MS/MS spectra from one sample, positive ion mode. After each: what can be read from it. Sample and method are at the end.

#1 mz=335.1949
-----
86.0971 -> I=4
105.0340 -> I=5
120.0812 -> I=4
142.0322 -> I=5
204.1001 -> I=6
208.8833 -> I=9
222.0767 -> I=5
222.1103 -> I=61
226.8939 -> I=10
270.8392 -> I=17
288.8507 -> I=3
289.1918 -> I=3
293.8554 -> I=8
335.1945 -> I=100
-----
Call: C16H28N2NaO4+; most likely C16H28N2O4 as [M+Na]+. No structure assigned. Another ion of the same compound would help confirm this. RT = 4.7 min.
Peaks: 86.0971: C5H12N+; 105.0340: C7H5O+; 120.0812: C8H10N+; 204.1001: C10H15NNaO2+ (loss of C6H13NO2); 222.1103: C10H17NNaO3+ (loss of C6H11NO); 335.1945: C16H28N2NaO4+ (precursor)

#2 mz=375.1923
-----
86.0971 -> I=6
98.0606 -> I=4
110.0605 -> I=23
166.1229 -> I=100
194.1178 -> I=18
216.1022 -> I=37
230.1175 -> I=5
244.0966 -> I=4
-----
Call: C20H27N2O5+; most likely C20H26N2O5 as [M+H]+. No structure assigned. RT = 4.6 min.
Peaks: 86.0971: C5H12N+; 98.0606: C5H8NO+; 110.0605: C6H8NO+; 166.1229: C10H16NO+; 194.1178: C11H16NO2+ (loss of C9H11NO3); 216.1022: C13H14NO2+ (loss of C7H13NO3); 230.1175: C14H16NO2+ (loss of C6H11NO3); 244.0966: C14H14NO3+ (loss of C6H13NO2)

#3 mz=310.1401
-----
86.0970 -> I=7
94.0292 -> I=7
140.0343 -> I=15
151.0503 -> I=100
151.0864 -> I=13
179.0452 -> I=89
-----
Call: C14H20N3O5+; most likely C14H19N3O5 as [M+H]+. No structure assigned. RT = 4.6 min.
Peaks: 86.0970: C5H12N+; 94.0292: C5H4NO+; 140.0343: C6H6NO3+ (loss of C8H14N2O2); 151.0503: C7H7N2O2+ (loss of C7H13NO3); 151.0864: C8H11N2O+ (loss of C6H9NO4); 179.0452: C8H7N2O3+ (loss of C6H13NO2)
Chance of each structure for C14H19N3O5 [M+H]+: CC(C)CC(NC(=O)CNC(=O)c1ncccc1O)C(=O)O (in silico) (0.17); CC(C)CC(NC(=O)CNC(=O)c1cccc(=O)[nH]1)C(=O)O (in silico) (0.03); something else (0.80)

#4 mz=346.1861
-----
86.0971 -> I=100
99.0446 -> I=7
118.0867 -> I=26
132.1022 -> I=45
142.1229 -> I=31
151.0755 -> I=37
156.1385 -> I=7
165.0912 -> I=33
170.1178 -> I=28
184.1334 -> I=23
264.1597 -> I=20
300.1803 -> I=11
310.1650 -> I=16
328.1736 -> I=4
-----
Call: C16H28NO7+; most likely C16H27NO7 as [M+H]+. No structure assigned. Likely class: Carboxylic acids and derivatives. RT = 4.7 min.
Peaks: 86.0971: C5H12N+; 99.0446: C5H7O2+; 118.0867: C5H12NO2+; 132.1022: C6H14NO2+; 142.1229: C8H16NO+; 151.0755: C9H11O2+ (loss of C7H17NO5); 156.1385: C9H18NO+ (loss of C7H10O6); 165.0912: C10H13O2+ (loss of C6H15NO5); 170.1178: C9H16NO2+ (loss of C7H12O5); 184.1334: C10H18NO2+ (loss of C6H10O5); 264.1597: C15H22NO3+ (loss of CH6O4); 300.1803: C15H26NO5+ (loss of CH2O2); 310.1650: C16H24NO5+ (loss of 2 H2O)

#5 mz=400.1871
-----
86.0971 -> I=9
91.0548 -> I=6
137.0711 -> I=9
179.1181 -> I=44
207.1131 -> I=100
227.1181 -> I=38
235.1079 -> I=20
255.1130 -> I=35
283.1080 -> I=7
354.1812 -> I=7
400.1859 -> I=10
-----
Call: Ion formula probably C21H26N3O5+. RT = 4.7 min.
Peaks: 86.0971: C5H12N+; 91.0548: C7H7+; 137.0711: C7H9N2O+; 179.1181: C10H15N2O+; 207.1131: C11H15N2O2+ (loss of C10H11NO3); 227.1181: C14H15N2O+ (loss of C7H11NO4); 235.1079: C12H15N2O3+ (loss of C9H11NO2); 255.1130: C15H15N2O2+ (loss of C6H11NO3); 283.1080: C16H15N2O3+ (loss of C5H11NO2); 354.1812: C20H24N3O3+ (loss of CH2O2); 400.1859: C21H26N3O5+ (precursor)

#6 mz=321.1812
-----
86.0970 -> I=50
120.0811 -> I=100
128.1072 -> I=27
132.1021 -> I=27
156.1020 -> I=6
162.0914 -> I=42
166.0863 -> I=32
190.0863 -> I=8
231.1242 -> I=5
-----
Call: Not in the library, but it fragments like Phe-C6:0 (CCCCCC(=O)NC(Cc1ccccc1)C(=O)O) offset by +57.0215 = +C2H3NO. That gives C17H24N2O4 ([M+H]+). Treat the relationship as a lead only. RT = 4.6 min.
Peaks: 86.0970: C5H12N+; 120.0811: C8H10N+; 128.1072: C7H14NO+ (loss of C10H11NO3); 132.1021: C6H14NO2+ (loss of C11H11NO2); 156.1020: C8H14NO2+ (loss of C9H11NO2); 162.0914: C10H12NO+ (loss of C7H13NO3); 166.0863: C9H12NO2+ (loss of C8H13NO2); 190.0863: C11H12NO2+ (loss of C6H13NO2)

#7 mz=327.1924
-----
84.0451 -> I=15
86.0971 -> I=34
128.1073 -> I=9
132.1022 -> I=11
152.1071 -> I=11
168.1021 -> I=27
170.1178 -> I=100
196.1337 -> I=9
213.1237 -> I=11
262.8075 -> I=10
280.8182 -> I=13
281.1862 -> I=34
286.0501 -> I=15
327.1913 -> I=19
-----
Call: C16H27N2O5+; most likely C16H26N2O5 as [M+H]+. No structure assigned. Likely class: Carboxylic acids and derivatives. RT = 4.6 min.
Peaks: 84.0451: C4H6NO+; 86.0971: C5H12N+; 128.1073: C7H14NO+ (loss of C9H13NO4); 132.1022: C6H14NO2+ (loss of C10H13NO3); 152.1071: C9H14NO+ (loss of C7H13NO4); 168.1021: C9H14NO2+ (loss of C7H13NO3); 170.1178: C9H16NO2+ (loss of C7H11NO3); 196.1337: C11H18NO2+ (loss of C5H9NO3); 213.1237: C10H17N2O3+ (loss of C6H10O2); 281.1862: C15H25N2O3+ (loss of CH2O2); 327.1913: C16H27N2O5+ (precursor)

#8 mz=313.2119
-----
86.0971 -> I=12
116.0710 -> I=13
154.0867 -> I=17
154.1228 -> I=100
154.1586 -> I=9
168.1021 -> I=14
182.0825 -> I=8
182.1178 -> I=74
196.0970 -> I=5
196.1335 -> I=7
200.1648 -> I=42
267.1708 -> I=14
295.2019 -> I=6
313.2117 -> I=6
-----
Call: C16H29N2O4+; most likely C16H28N2O4 as [M+H]+. No structure assigned. RT = 4.7 min.
Peaks: 86.0971: C5H12N+; 116.0710: C5H10NO2+ (loss of C11H19NO2); 154.0867: C8H12NO2+ (loss of C8H17NO2); 154.1228: C9H16NO+ (loss of C7H13NO3); 154.1586: C10H20N+ (loss of C6H9NO4); 168.1021: C9H14NO2+ (loss of C7H15NO2); 182.1178: C10H16NO2+ (loss of C6H13NO2); 196.0970: C10H14NO3+ (loss of C6H15NO); 196.1335: C11H18NO2+ (loss of C5H11NO2); 200.1648: C11H22NO2+ (loss of C5H7NO2); 267.1708: C14H23N2O3+ (loss of C2H6O); 295.2019: C16H27N2O3+ (loss of H2O); 313.2117: C16H29N2O4+ (precursor)

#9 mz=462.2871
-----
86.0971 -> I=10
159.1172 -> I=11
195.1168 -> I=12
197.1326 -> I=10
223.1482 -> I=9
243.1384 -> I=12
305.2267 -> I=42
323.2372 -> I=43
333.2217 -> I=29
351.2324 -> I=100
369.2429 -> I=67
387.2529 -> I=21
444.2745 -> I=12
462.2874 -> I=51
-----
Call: C26H40NO6+; most likely C26H39NO6 as [M+H]+. No structure assigned. Likely class: Steroids and steroid derivatives. RT = 4.7 min.
Peaks: 86.0971: C5H12N+; 159.1172: C12H15+; 195.1168: C15H15+; 197.1326: C15H17+; 223.1482: C17H19+; 243.1384: C16H19O2+; 305.2267: C23H29+ (loss of C3H11NO6); 323.2372: C23H31O+ (loss of C3H9NO5); 333.2217: C24H29O+ (loss of C2H11NO5); 351.2324: C24H31O2+ (loss of C2H9NO4); 369.2429: C24H33O3+ (loss of C2H7NO3); 387.2529: C24H35O4+ (loss of C2H5NO2); 444.2745: C26H38NO5+ (loss of H2O); 462.2874: C26H40NO6+ (precursor)
Chance of each structure for C26H39NO6 [M+H]+: CC(CCC(=O)NCC(=O)O)C1CCC2C3C(=O)CC4CC(O)CCC4(C)C3CC(=O)C12C (in silico) (0.19); something else (0.81)

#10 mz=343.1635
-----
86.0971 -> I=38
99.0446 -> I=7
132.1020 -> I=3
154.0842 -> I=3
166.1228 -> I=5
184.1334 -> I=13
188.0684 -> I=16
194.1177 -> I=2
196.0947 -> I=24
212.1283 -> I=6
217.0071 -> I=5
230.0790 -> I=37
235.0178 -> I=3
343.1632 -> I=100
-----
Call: C17H24N2NaO4+; most likely C17H24N2O4 as [M+Na]+. No structure assigned. Likely class: Carboxylic acids and derivatives. RT = 4.6 min.
Peaks: 86.0971: C5H12N+; 99.0446: C5H7O2+; 132.1020: C6H14NO2+; 154.0842: C6H13NNaO2+ (loss of C11H11NO2); 166.1228: C10H16NO+ (loss of C7H8NNaO3); 184.1334: C10H18NO2+ (loss of C7H6NNaO2); 188.0684: C9H11NNaO2+ (loss of C8H13NO2); 194.1177: C11H16NO2+ (loss of C6H8NNaO2); 196.0947: C8H15NNaO3+ (loss of C9H9NO); 212.1283: C11H18NO3+ (loss of C6H6NNaO); 230.0790: C11H13NNaO3+ (loss of C6H11NO); 343.1632: C17H24N2NaO4+ (precursor)

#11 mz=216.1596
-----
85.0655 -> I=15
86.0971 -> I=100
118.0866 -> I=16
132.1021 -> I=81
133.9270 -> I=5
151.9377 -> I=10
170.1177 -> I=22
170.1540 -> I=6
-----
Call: C11H22NO3+; most likely C11H21NO3 as [M+H]+. No structure assigned. Likely class: Carboxylic acids and derivatives. RT = 4.7 min.
Peaks: 85.0655: C5H9O+ (loss of C6H13NO2); 86.0971: C5H12N+ (loss of C6H10O3); 118.0866: C5H12NO2+ (loss of C6H10O); 132.1021: C6H14NO2+ (loss of C5H8O); 170.1177: C9H16NO2+ (loss of C2H6O); 170.1540: C10H20NO+ (loss of CH2O2)
Chance of each structure for C11H21NO3 [M+H]+: 4-methyl-2-(3-methylbutanoylamino)pentanoic acid, CC(C)CC(=O)NC(CC(C)C)C(=O)O (in silico) (0.05); 4-methyl-2-(2-methylbutanoylamino)pentanoic acid, CCC(C)C(=O)NC(CC(C)C)C(=O)O (0.05); something else (0.90)

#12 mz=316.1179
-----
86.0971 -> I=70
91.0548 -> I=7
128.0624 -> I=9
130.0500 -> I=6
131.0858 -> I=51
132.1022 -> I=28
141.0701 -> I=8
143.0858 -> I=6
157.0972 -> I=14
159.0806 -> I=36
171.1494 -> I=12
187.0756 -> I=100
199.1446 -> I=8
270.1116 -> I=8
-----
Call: The ion is C17H18NO5+. Likely class: Carboxylic acids and derivatives. RT = 4.7 min.
Peaks: 86.0971: C5H12N+; 91.0548: C7H7+; 130.0500: C5H8NO3+ (loss of C12H10O2); 131.0858: C10H11+ (loss of C7H7NO5); 141.0701: C11H9+ (loss of C6H9NO5); 143.0858: C11H11+ (loss of C6H7NO5); 159.0806: C11H11O+ (loss of C6H7NO4); 187.0756: C12H11O2+ (loss of C5H7NO3)

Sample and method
Mass spectrometer: Q Exactive
Sample: method: native ESI with post-column iron addition; medium: iron-supplemented medium; run type: medium control; extract: PPL SPE, acidified to pH 2
Title: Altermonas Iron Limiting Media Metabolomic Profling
